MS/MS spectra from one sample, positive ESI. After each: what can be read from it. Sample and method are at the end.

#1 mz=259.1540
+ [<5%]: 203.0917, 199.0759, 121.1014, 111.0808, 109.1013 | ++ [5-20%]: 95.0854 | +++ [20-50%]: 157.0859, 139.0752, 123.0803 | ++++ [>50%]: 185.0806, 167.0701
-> C13H23O5+; most likely C13H22O5 as [M+H]+. No structure assigned. Estimated probability 0.93. tR 435 s.
Peak formulas, by exact mass: 203.0917 = C9H15O5+ (loss of C4H8) | 185.0806 = C9H13O4+ (loss of C4H10O) | 157.0859 = C8H13O3+ | 139.0752 = C8H11O2+ | 121.1014 = C9H13+ | 95.0854 = C7H11+

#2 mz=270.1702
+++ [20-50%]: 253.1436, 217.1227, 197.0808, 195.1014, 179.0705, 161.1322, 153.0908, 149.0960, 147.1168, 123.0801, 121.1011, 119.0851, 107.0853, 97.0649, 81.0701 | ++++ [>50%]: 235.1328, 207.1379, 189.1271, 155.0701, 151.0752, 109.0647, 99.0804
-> Ion formula C14H24NO4+; adduct and structure open. Estimated probability 0.99. tR 416 s.
Peak formulas, by exact mass: 253.1436 = C14H21O4+ (loss of NH3) | 235.1328 = C14H19O3+ (loss of H2O + NH3) | 217.1227 = C14H17O2+ (loss of 2 H2O + NH3) | 207.1379 = C13H19O2+ (loss of CH5NO2) | 197.0808 = C10H13O4+ (loss of C4H11N) | 195.1014 = C11H15O3+ (loss of C3H9NO) | 189.1271 = C13H17O+ (loss of CH7NO3) | 161.1322 = C12H17+ | 155.0701 = C8H11O3+ | 153.0908 = C9H13O2+ | 151.0752 = C9H11O2+ | 149.0960 = C10H13O+ | 147.1168 = C11H15+ | 121.1011 = C9H13+ | 119.0851 = C9H11+ | 109.0647 = C7H9O+ | 107.0853 = C8H11+ | 99.0804 = C6H11O+ | 97.0649 = C6H9O+ | 81.0701 = C6H9+

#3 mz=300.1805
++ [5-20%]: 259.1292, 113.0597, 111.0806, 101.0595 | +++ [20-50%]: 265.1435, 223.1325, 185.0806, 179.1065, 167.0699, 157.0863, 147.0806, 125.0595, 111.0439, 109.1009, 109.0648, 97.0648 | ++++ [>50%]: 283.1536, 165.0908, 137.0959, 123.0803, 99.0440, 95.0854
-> Ion formula C15H26NO5+; adduct and structure open. Estimated probability 0.97. tR 435 s.
Peak formulas, by exact mass: 283.1536 = C15H23O5+ (loss of NH3) | 265.1435 = C15H21O4+ (loss of H2O + NH3) | 223.1325 = C13H19O3+ (loss of C2H7NO2) | 185.0806 = C9H13O4+ | 179.1065 = C11H15O2+ | 167.0699 = C9H11O3+ | 165.0908 = C10H13O2+ | 157.0863 = C8H13O3+ | 147.0806 = C10H11O+ | 137.0959 = C9H13O+ | 125.0595 = C7H9O2+ | 113.0597 = C6H9O2+ | 111.0806 = C7H11O+ | 111.0439 = C6H7O2+ | 109.1009 = C8H13+ | 109.0648 = C7H9O+ | 101.0595 = C5H9O2+ | 99.0440 = C5H7O2+ | 97.0648 = C6H9O+ | 95.0854 = C7H11+

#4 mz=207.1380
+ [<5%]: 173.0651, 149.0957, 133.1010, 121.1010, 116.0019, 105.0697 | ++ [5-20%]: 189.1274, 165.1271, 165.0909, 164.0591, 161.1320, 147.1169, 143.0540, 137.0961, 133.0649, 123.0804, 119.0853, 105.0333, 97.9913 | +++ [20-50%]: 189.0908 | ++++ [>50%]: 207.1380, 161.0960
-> Ion formula C13H19O2+; adduct and structure open. Estimated probability 1.00. tR 417 s.
Ranked candidates for C13H18O2 [M+H]+: 1-Phenylpropyl butyrate, CCCC(=O)OC(CC)c1ccccc1, p=0.23 | something else, p=0.77
Peak formulas, by exact mass: 207.1380 = C13H19O2+ (precursor) | 189.1274 = C13H17O+ (loss of H2O) | 165.1271 = C11H17O+ (loss of C2H2O) | 165.0909 = C10H13O2+ (loss of C3H6) | 161.1320 = C12H17+ (loss of CH2O2) | 161.0960 = C11H13O+ (loss of C2H6O) | 149.0957 = C10H13O+ (loss of C3H6O) | 147.1169 = C11H15+ (loss of C2H4O2) | 137.0961 = C9H13O+ (loss of C4H6O) | 133.1010 = C10H13+ (loss of C3H6O2) | 133.0649 = C9H9O+ (loss of C4H10O) | 121.1010 = C9H13+ (loss of C4H6O2) | 119.0853 = C9H11+ (loss of C4H8O2) | 105.0697 = C8H9+ | 105.0333 = C7H5O+

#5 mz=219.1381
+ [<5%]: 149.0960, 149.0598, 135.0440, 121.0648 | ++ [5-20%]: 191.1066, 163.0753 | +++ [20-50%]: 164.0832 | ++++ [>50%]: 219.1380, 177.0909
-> Ion formula C14H19O2+; adduct and structure open. Estimated probability 0.99. tR 409 s.
Peak formulas, by exact mass: 219.1380 = C14H19O2+ (precursor) | 191.1066 = C12H15O2+ (loss of C2H4) | 177.0909 = C11H13O2+ (loss of C3H6) | 164.0832 = C10H12O2+• | 163.0753 = C10H11O2+ (loss of C4H8) | 149.0960 = C10H13O+ (loss of C4H6O) | 121.0648 = C8H9O+ (loss of C6H10O)

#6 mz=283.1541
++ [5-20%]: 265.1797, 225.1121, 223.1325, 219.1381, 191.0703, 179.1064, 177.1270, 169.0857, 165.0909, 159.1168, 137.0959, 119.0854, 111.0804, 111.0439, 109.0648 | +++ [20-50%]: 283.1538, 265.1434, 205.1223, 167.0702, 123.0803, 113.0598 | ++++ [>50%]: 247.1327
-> Ion formula C15H23O5+; adduct and structure open. Estimated probability 1.00. tR 421 s.
Peak formulas, by exact mass: 283.1538 = C15H23O5+ (precursor) | 265.1434 = C15H21O4+ (loss of H2O) | 247.1327 = C15H19O3+ (loss of 2 H2O) | 225.1121 = C12H17O4+ (loss of C3H6O) | 223.1325 = C13H19O3+ (loss of C2H4O2) | 219.1381 = C14H19O2+ (loss of CH2O2 + H2O) | 205.1223 = C13H17O2+ (loss of C2H6O3) | 179.1064 = C11H15O2+ | 177.1270 = C12H17O+ | 169.0857 = C9H13O3+ | 167.0702 = C9H11O3+ | 165.0909 = C10H13O2+ | 159.1168 = C12H15+ | 137.0959 = C9H13O+ | 119.0854 = C9H11+ | 113.0598 = C6H9O2+ | 111.0804 = C7H11O+ | 111.0439 = C6H7O2+ | 109.0648 = C7H9O+

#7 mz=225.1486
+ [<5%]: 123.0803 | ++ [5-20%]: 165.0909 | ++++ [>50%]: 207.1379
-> C13H21O3+; most likely C13H20O3 as [M+H]+. No structure assigned. Estimated probability 0.99. tR 425 s.
Peak formulas, by exact mass: 207.1379 = C13H19O2+ (loss of H2O) | 165.0909 = C10H13O2+ (loss of C3H8O)

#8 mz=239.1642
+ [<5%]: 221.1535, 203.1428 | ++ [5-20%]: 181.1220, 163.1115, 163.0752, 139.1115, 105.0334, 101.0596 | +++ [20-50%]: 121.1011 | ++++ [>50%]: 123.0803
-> Ion formula C14H23O3+; adduct and structure open. Estimated probability 0.97. tR 427 s.
Peak formulas, by exact mass: 181.1220 = C11H17O2+ (loss of C3H6O) | 163.1115 = C11H15O+ (loss of C3H8O2) | 139.1115 = C9H15O+ | 121.1011 = C9H13+ | 105.0334 = C7H5O+ | 101.0596 = C5H9O2+

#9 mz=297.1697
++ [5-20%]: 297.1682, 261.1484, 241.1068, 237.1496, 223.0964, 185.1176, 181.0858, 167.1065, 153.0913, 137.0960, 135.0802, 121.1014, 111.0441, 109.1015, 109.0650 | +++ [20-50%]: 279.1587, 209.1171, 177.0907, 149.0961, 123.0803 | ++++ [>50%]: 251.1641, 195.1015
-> C16H25O5+; most likely C16H24O5 as [M+H]+. No structure assigned. Estimated probability 0.93. tR 425 s.
Peak formulas, by exact mass: 297.1682 = C16H25O5+ (precursor) | 279.1587 = C16H23O4+ (loss of H2O) | 261.1484 = C16H21O3+ (loss of 2 H2O) | 251.1641 = C15H23O3+ (loss of CH2O2) | 241.1068 = C12H17O5+ (loss of C4H8) | 223.0964 = C12H15O4+ (loss of C4H10O) | 209.1171 = C12H17O3+ (loss of C4H8O2) | 195.1015 = C11H15O3+ | 185.1176 = C10H17O3+ | 181.0858 = C10H13O3+ | 177.0907 = C11H13O2+ | 167.1065 = C10H15O2+ | 153.0913 = C9H13O2+ | 149.0961 = C10H13O+ | 137.0960 = C9H13O+ | 135.0802 = C9H11O+ | 121.1014 = C9H13+ | 111.0441 = C6H7O2+ | 109.1015 = C8H13+ | 109.0650 = C7H9O+

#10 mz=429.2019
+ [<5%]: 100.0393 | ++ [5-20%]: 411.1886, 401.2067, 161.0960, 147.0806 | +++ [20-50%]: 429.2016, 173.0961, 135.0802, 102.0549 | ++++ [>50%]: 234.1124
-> C23H29N2O6+; most likely C23H28N2O6 as [M+H]+. No structure assigned. Estimated probability 0.83. tR 437 s.
Ranked candidates for C23H28N2O6 [M+H]+: CC(C)(c1ccc(OCC(O)CNC=O)cc1)c1ccc(OCC2CNC(=O)O2)cc1 (in silico), p=0.15 | something else, p=0.85
Peak formulas, by exact mass: 429.2016 = C23H29N2O6+ (precursor) | 401.2067 = C22H29N2O5+ (loss of CO) | 234.1124 = C13H16NO3+ | 173.0961 = C12H13O+ | 161.0960 = C11H13O+ | 147.0806 = C10H11O+ | 135.0802 = C9H11O+ | 102.0549 = C4H8NO2+ | 100.0393 = C4H6NO2+

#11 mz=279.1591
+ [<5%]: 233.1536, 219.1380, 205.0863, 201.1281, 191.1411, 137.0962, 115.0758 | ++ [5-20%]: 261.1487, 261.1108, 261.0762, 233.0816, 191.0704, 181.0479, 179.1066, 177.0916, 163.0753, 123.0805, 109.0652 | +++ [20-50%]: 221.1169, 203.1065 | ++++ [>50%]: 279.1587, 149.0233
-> C16H23O4+; most likely C16H22O4 as [M+H]+. No structure assigned. Estimated probability 0.85. tR 415 s.
Ranked candidates for C16H22O4 [M+H]+: Dibutyl phthalate, CCCCOC(=O)c1ccccc1C(=O)OCCCC, p=0.16 | something else, p=0.84
Peak formulas, by exact mass: 279.1587 = C16H23O4+ (precursor) | 261.1487 = C16H21O3+ (loss of H2O) | 221.1169 = C13H17O3+ (loss of C3H6O) | 219.1380 = C14H19O2+ (loss of C2H4O2) | 205.0863 = C12H13O3+ (loss of C4H10O) | 203.1065 = C13H15O2+ (loss of C3H8O2) | 201.1281 = C14H17O+ (loss of C2H6O3) | 191.0704 = C11H11O3+ (loss of C5H12O) | 179.1066 = C11H15O2+ | 177.0916 = C11H13O2+ | 163.0753 = C10H11O2+ | 149.0233 = C8H5O3+ | 115.0758 = C6H11O2+ | 109.0652 = C7H9O+

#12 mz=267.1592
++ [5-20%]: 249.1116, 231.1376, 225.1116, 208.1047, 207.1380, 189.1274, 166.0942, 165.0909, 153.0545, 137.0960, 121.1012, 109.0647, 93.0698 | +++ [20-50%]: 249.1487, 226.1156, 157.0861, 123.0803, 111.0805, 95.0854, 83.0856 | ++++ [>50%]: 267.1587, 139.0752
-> Ion formula C15H23O4+; adduct and structure open. Estimated probability 0.99. tR 417 s.
Peak formulas, by exact mass: 267.1587 = C15H23O4+ (precursor) | 249.1487 = C15H21O3+ (loss of H2O) | 231.1376 = C15H19O2+ (loss of 2 H2O) | 225.1116 = C12H17O4+ (loss of C3H6) | 207.1380 = C13H19O2+ (loss of C2H4O2) | 189.1274 = C13H17O+ (loss of C2H6O3) | 165.0909 = C10H13O2+ | 157.0861 = C8H13O3+ | 153.0545 = C8H9O3+ | 139.0752 = C8H11O2+ | 137.0960 = C9H13O+ | 121.1012 = C9H13+ | 111.0805 = C7H11O+ | 109.0647 = C7H9O+ | 95.0854 = C7H11+ | 93.0698 = C7H9+ | 83.0856 = C6H11+

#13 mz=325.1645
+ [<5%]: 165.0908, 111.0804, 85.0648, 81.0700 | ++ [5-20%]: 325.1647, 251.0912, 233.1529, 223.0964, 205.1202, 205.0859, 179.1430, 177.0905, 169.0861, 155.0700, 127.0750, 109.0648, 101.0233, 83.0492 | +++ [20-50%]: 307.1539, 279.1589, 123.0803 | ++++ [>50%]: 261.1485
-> C17H25O6+; most likely C17H24O6 as [M+H]+. No structure assigned. Estimated probability 0.84. tR 410 s.
Peak formulas, by exact mass: 325.1647 = C17H25O6+ (precursor) | 307.1539 = C17H23O5+ (loss of H2O) | 279.1589 = C16H23O4+ (loss of CH2O2) | 261.1485 = C16H21O3+ (loss of CH2O2 + H2O) | 251.0912 = C13H15O5+ (loss of C4H10O) | 233.1529 = C15H21O2+ (loss of C2H4O4) | 223.0964 = C12H15O4+ | 205.0859 = C12H13O3+ | 179.1430 = C12H19O+ | 177.0905 = C11H13O2+ | 169.0861 = C9H13O3+ | 165.0908 = C10H13O2+ | 155.0700 = C8H11O3+ | 127.0750 = C7H11O2+ | 111.0804 = C7H11O+ | 109.0648 = C7H9O+ | 101.0233 = C4H5O3+ | 83.0492 = C5H7O+ | 81.0700 = C6H9+

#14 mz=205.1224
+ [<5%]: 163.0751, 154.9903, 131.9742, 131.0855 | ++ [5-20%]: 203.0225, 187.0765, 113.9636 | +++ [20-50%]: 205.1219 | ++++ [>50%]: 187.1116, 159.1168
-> Ion formula C13H17O2+; adduct and structure open. Estimated probability 1.00. tR 425 s.
Peak formulas, by exact mass: 205.1219 = C13H17O2+ (precursor) | 187.1116 = C13H15O+ (loss of H2O) | 159.1168 = C12H15+ (loss of CH2O2)

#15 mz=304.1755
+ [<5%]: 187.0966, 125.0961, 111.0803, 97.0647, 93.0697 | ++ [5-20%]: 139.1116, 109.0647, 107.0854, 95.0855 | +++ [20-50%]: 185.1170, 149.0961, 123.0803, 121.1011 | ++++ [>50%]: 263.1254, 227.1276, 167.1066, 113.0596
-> C14H26NO6+; most likely C14H22O6 as [M+NH4]+. No structure assigned. Estimated probability 0.98. tR 430 s.
Peak formulas, by exact mass: 227.1276 = C12H19O4+ (loss of C2H7NO2) | 185.1170 = C10H17O3+ | 167.1066 = C10H15O2+ | 149.0961 = C10H13O+ | 139.1116 = C9H15O+ | 125.0961 = C8H13O+ | 121.1011 = C9H13+ | 113.0596 = C6H9O2+ | 109.0647 = C7H9O+ | 107.0854 = C8H11+ | 95.0855 = C7H11+ | 93.0697 = C7H9+

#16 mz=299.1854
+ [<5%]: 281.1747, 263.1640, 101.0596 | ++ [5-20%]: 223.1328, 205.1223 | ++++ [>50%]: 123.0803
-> Ion formula C16H27O5+; adduct and structure open. Estimated probability 0.98. tR 419 s.
Peak formulas, by exact mass: 263.1640 = C16H23O3+ (loss of 2 H2O) | 223.1328 = C13H19O3+ (loss of C3H8O2) | 205.1223 = C13H17O2+ (loss of C3H10O3)

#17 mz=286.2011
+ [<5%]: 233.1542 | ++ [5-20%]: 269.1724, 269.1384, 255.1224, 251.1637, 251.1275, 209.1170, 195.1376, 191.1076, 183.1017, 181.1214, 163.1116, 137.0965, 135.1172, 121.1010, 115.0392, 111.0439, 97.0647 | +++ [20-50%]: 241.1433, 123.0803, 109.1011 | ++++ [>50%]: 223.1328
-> C15H28NO4+; most likely C15H24O4 as [M+NH4]+. No structure assigned. Estimated probability 0.98. tR 432 s.
Peak formulas, by exact mass: 251.1637 = C15H23O3+ (loss of H2O + NH3) | 241.1433 = C13H21O4+ (loss of C2H7N) | 233.1542 = C15H21O2+ (loss of 2 H2O + NH3) | 223.1328 = C13H19O3+ (loss of C2H9NO) | 209.1170 = C12H17O3+ (loss of C3H11NO) | 195.1376 = C12H19O2+ (loss of C3H9NO2) | 183.1017 = C10H15O3+ | 181.1214 = C11H17O2+ | 137.0965 = C9H13O+ | 135.1172 = C10H15+ | 121.1010 = C9H13+ | 115.0392 = C5H7O3+ | 111.0439 = C6H7O2+ | 109.1011 = C8H13+ | 97.0647 = C6H9O+

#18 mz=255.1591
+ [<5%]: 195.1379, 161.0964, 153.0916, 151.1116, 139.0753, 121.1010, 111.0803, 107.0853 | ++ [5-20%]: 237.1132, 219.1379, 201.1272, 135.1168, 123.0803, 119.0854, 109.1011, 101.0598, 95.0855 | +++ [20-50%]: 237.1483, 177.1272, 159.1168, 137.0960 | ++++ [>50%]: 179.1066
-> C14H23O4+; most likely C14H22O4 as [M+H]+. No structure assigned. Estimated probability 0.94. tR 412 s.
Peak formulas, by exact mass: 237.1483 = C14H21O3+ (loss of H2O) | 219.1379 = C14H19O2+ (loss of 2 H2O) | 201.1272 = C14H17O+ (loss of 3 H2O) | 179.1066 = C11H15O2+ (loss of C3H8O2) | 177.1272 = C12H17O+ (loss of C2H6O3) | 161.0964 = C11H13O+ (loss of C3H10O3) | 159.1168 = C12H15+ (loss of C2H8O4) | 137.0960 = C9H13O+ | 135.1168 = C10H15+ | 121.1010 = C9H13+ | 119.0854 = C9H11+ | 111.0803 = C7H11O+ | 109.1011 = C8H13+ | 107.0853 = C8H11+ | 101.0598 = C5H9O2+ | 95.0855 = C7H11+

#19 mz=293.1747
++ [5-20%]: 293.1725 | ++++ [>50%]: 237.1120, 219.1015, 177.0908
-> Ion formula C17H25O4+; adduct and structure open. Estimated probability 0.97. tR 416 s.
Peak formulas, by exact mass: 293.1725 = C17H25O4+ (precursor) | 237.1120 = C13H17O4+ (loss of C4H8) | 219.1015 = C13H15O3+ (loss of C4H10O) | 177.0908 = C11H13O2+

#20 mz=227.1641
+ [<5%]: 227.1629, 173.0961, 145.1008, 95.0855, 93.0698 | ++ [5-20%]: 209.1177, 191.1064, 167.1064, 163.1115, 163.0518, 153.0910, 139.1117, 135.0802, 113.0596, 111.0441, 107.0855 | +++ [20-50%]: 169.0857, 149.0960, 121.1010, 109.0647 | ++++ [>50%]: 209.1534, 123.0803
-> Ion formula C13H23O3+; adduct and structure open. Estimated probability 1.00. tR 430 s.
Peak formulas, by exact mass: 227.1629 = C13H23O3+ (precursor) | 209.1534 = C13H21O2+ (loss of H2O) | 169.0857 = C9H13O3+ (loss of C4H10) | 167.1064 = C10H15O2+ (loss of C3H8O) | 163.1115 = C11H15O+ (loss of C2H8O2) | 153.0910 = C9H13O2+ (loss of C4H10O) | 149.0960 = C10H13O+ (loss of C3H10O2) | 145.1008 = C11H13+ (loss of C2H10O3) | 139.1117 = C9H15O+ (loss of C4H8O2) | 121.1010 = C9H13+ | 113.0596 = C6H9O2+ | 111.0441 = C6H7O2+ | 109.0647 = C7H9O+ | 107.0855 = C8H11+ | 95.0855 = C7H11+ | 93.0698 = C7H9+

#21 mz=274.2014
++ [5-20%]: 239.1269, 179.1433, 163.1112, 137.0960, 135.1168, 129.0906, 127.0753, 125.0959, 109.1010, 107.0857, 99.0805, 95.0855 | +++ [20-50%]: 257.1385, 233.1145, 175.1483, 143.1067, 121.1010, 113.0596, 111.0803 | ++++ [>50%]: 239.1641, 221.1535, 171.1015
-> C14H28NO4+; most likely C14H24O4 as [M+NH4]+. No structure assigned. Estimated probability 0.99. tR 423 s.
Peak formulas, by exact mass: 239.1641 = C14H23O3+ (loss of H2O + NH3) | 221.1535 = C14H21O2+ (loss of 2 H2O + NH3) | 179.1433 = C12H19O+ (loss of C2H9NO3) | 175.1483 = C13H19+ (loss of CH9NO4) | 171.1015 = C9H15O3+ | 163.1112 = C11H15O+ | 143.1067 = C8H15O2+ | 137.0960 = C9H13O+ | 135.1168 = C10H15+ | 129.0906 = C7H13O2+ | 127.0753 = C7H11O2+ | 125.0959 = C8H13O+ | 121.1010 = C9H13+ | 113.0596 = C6H9O2+ | 111.0803 = C7H11O+ | 109.1010 = C8H13+ | 107.0857 = C8H11+ | 99.0805 = C6H11O+ | 95.0855 = C7H11+

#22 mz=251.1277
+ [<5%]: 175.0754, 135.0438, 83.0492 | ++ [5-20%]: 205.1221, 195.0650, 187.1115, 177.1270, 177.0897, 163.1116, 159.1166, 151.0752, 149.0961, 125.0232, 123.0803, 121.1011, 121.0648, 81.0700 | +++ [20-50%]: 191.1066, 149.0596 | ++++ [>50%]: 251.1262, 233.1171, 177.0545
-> Ion formula C14H19O4+; adduct and structure open. Estimated probability 1.00. tR 414 s.
Peak formulas, by exact mass: 251.1262 = C14H19O4+ (precursor) | 233.1171 = C14H17O3+ (loss of H2O) | 205.1221 = C13H17O2+ (loss of CH2O2) | 195.0650 = C10H11O4+ (loss of C4H8) | 191.1066 = C12H15O2+ (loss of C2H4O2) | 187.1115 = C13H15O+ (loss of CH2O2 + H2O) | 177.1270 = C12H17O+ (loss of C2H2O3) | 177.0545 = C10H9O3+ (loss of C4H10O) | 175.0754 = C11H11O2+ (loss of C3H8O2) | 163.1116 = C11H15O+ (loss of C3H4O3) | 159.1166 = C12H15+ (loss of C2H4O4) | 151.0752 = C9H11O2+ | 149.0961 = C10H13O+ | 149.0596 = C9H9O2+ | 135.0438 = C8H7O2+ | 125.0232 = C6H5O3+ | 121.1011 = C9H13+ | 121.0648 = C8H9O+ | 83.0492 = C5H7O+ | 81.0700 = C6H9+

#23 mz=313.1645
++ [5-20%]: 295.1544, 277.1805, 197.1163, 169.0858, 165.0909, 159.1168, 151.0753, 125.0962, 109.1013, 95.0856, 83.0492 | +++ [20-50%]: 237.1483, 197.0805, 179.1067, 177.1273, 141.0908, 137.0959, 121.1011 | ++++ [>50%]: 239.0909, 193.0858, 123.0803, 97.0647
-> C16H25O6+; most likely C16H24O6 as [M+H]+. No structure assigned. Estimated probability 0.79. tR 435 s.
Peak formulas, by exact mass: 295.1544 = C16H23O5+ (loss of H2O) | 239.0909 = C12H15O5+ (loss of C4H10O) | 237.1483 = C14H21O3+ (loss of C2H4O3) | 197.1163 = C11H17O3+ | 197.0805 = C10H13O4+ | 193.0858 = C11H13O3+ | 179.1067 = C11H15O2+ | 177.1273 = C12H17O+ | 169.0858 = C9H13O3+ | 165.0909 = C10H13O2+ | 159.1168 = C12H15+ | 151.0753 = C9H11O2+ | 141.0908 = C8H13O2+ | 137.0959 = C9H13O+ | 125.0962 = C8H13O+ | 121.1011 = C9H13+ | 109.1013 = C8H13+ | 97.0647 = C6H9O+ | 95.0856 = C7H11+ | 83.0492 = C5H7O+

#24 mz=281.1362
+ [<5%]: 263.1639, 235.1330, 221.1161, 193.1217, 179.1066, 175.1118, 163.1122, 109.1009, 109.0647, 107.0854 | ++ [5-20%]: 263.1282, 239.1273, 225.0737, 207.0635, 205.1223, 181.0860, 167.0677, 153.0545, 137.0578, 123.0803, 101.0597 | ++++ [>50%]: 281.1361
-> Ion formula C13H22NaO5+; adduct and structure open. This ion alone may not settle the call. Estimated probability 0.96. tR 422 s.
Peak formulas, by exact mass: 281.1361 = C13H22NaO5+ (precursor) | 239.1273 = C13H19O4+ (loss of H3NaO) | 225.0737 = C9H14NaO5+ (loss of C4H8) | 221.1161 = C13H17O3+ (loss of H5NaO2) | 207.0635 = C9H12NaO4+ (loss of C4H10O) | 205.1223 = C13H17O2+ (loss of H5NaO3) | 193.1217 = C12H17O2+ (loss of CH5NaO3) | 181.0860 = C10H13O3+ | 179.1066 = C11H15O2+ | 175.1118 = C12H15O+ | 167.0677 = C7H12NaO3+ | 163.1122 = C11H15O+ | 153.0545 = C8H9O3+ | 137.0578 = C6H10NaO2+ | 109.1009 = C8H13+ | 109.0647 = C7H9O+ | 107.0854 = C8H11+ | 101.0597 = C5H9O2+

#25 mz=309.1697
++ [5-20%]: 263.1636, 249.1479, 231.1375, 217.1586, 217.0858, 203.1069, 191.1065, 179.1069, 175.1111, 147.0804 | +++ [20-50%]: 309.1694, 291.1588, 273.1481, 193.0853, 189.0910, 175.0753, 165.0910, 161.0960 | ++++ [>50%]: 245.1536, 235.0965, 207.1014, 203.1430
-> Ion formula C17H25O5+; adduct and structure open. Estimated probability 1.00. tR 423 s.
Peak formulas, by exact mass: 309.1694 = C17H25O5+ (precursor) | 291.1588 = C17H23O4+ (loss of H2O) | 273.1481 = C17H21O3+ (loss of 2 H2O) | 263.1636 = C16H23O3+ (loss of CH2O2) | 249.1479 = C15H21O3+ (loss of C2H4O2) | 245.1536 = C16H21O2+ (loss of CH2O2 + H2O) | 235.0965 = C13H15O4+ (loss of C4H10O) | 231.1375 = C15H19O2+ (loss of C2H6O3) | 217.1586 = C15H21O+ (loss of C2H4O4) | 207.1014 = C12H15O3+ | 203.1430 = C14H19O+ | 203.1069 = C13H15O2+ | 193.0853 = C11H13O3+ | 191.1065 = C12H15O2+ | 189.0910 = C12H13O2+ | 179.1069 = C11H15O2+ | 175.1111 = C12H15O+ | 175.0753 = C11H11O2+ | 165.0910 = C10H13O2+ | 161.0960 = C11H13O+ | 147.0804 = C10H11O+

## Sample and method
Acquired on: Q Exactive
Run details: run type: blank
Project: Non-targted LC-MS/MS of SIO Pier DOM samples pH-opti
